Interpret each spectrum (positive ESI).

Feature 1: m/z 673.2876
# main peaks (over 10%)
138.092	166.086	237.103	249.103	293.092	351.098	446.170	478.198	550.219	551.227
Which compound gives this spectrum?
Ion C36H41N4O9+, likely [M+H]+ of C36H40N4O9; structure open. Class: Tetrapyrroles and derivatives. CE 27.5.
Fragment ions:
- 138.092 C8H12NO+
- 166.086 C9H12NO2+
- 237.103 C15H13N2O+
- 249.103 C16H13N2O+
- 293.092 C17H13N2O3+
- 351.098 C19H15N2O5+
- 446.170 C25H24N3O5+
- 478.198 C26H28N3O6+
- 550.219 C29H32N3O8+

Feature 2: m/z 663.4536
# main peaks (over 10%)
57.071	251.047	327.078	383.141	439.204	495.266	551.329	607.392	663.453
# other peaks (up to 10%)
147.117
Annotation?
Unknown. CE 27.5.

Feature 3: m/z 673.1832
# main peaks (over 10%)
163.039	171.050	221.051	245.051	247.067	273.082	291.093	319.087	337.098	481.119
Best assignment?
Not annotated. CE 27.5.

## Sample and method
Study organism: Nyssa sinensis
MS platform: Q Exactive
Data set: Reference metabolome of Nyssa sinensis, several tissues, redundant spectra removed
